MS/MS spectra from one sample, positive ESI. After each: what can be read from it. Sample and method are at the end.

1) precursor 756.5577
184.073 100
185.078 12
363.290 7 C23H39O3+
363.992 4
712.393 12
713.398 10
756.551 29 C42H79NO8P+ precursor
-> Lipid: PC 34:3 (C42H78NO8P, [M+H]+). Observed at 7.4 min.

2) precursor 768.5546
82.943 12
123.123 20
169.103 13
184.074 19
204.058 12
254.825 14
263.138 12 C12H24O4P+
266.849 23
331.295 11 C23H39O+
339.287 11 C21H39O3+
341.304 25 C21H41O3+
342.318 11 C24H40N+
361.270 23 C23H37O3+
385.266 12
411.006 11
436.861 12
467.719 11
625.527 19 C38H74O4P+
627.482 11
627.536 100 C41H71O4+
628.079 12
628.540 45
629.535 20
642.510 12
643.006 12
658.576 13 C42H76NO4+
688.986 13
729.467 18
-> Ion formula C43H79NO8P+; adduct and structure open. Estimated probability 0.97. Observed at 6.8 min.

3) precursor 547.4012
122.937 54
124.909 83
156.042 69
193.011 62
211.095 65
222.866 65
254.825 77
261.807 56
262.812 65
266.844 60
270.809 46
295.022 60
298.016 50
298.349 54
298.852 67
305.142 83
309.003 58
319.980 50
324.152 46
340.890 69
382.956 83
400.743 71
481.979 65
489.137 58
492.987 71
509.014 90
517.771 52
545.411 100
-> No annotation. Observed at 7.1 min.

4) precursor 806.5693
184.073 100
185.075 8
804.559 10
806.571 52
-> Likely formula C46H80NO8P ([M+H]+, ion C46H81NO8P+). Estimated probability 0.92. Observed at 7.4 min.

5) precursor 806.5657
124.999 5 C2H6O4P+
146.978 7
184.073 100
185.075 7
804.550 16
806.568 43 C46H81NO8P+ precursor
-> Likely formula C46H80NO8P ([M+H]+, ion C46H81NO8P+). Estimated probability 0.92. Observed at 7.4 min.

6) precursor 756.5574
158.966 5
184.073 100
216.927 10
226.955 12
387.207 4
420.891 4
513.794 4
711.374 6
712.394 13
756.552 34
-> Level 3: PC 34:3 | C42H78NO8P | [M+H]+. Only the total of carbons and double bonds is known. Observed at 7.5 min.

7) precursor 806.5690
184.071 100 C5H15NO4P+
599.502 6 C39H67O4+
804.552 12
806.575 40 C46H81NO8P+ precursor
-> Fragments are those of a phosphatidylcholine. Mass fits PC 38:6, C46H80NO8P, as [M+H]+. Sum composition; the individual chains are not resolved. Observed at 7.3 min.

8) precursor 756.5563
80.946 8
90.976 10
125.960 8
184.071 74 C5H15NO4P+
242.930 8
268.866 13
282.815 10
284.855 10
311.178 11
319.899 9
331.140 10
336.675 11
342.774 9
352.792 9
369.111 9
388.214 9
431.755 11
452.825 10
454.956 10
472.915 10
517.902 9
590.755 9
710.386 10
712.373 9
713.383 14
752.401 12
753.398 11
756.556 100 C42H79NO8P+ precursor
-> Lipid: PC 34:3 (C42H78NO8P, [M+H]+). Only the total of carbons and double bonds is known. Observed at 7.3 min.

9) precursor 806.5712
124.999 5 C2H6O4P+
146.982 6 C4H4O4P+
184.073 100
185.075 6
621.487 4
804.556 29
806.571 57 C46H81NO8P+ precursor
-> Likely formula C46H80NO8P ([M+H]+, ion C46H81NO8P+). Estimated probability 0.93. Observed at 7.5 min.

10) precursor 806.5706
184.072 100 C5H15NO4P+
804.557 13
806.570 48 C46H81NO8P+ precursor
-> Lipid: PC 38:6 (C46H80NO8P, [M+H]+). Only the total of carbons and double bonds is known. Observed at 7.4 min.

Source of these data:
Species: Homo sapiens
Acquired on: maXis
Study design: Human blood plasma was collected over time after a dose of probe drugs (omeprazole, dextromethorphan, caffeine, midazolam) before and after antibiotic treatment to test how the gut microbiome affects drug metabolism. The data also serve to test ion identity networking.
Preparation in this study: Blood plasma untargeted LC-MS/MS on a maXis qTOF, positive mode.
Method: LC-MS/MS positive mode maXis
Clinical group: before antibiotics
Treatment: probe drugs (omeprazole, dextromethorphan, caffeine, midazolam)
Time: 060 min after dosing
Material: blood plasma
Data set: INN - Drug Metabolism Blood
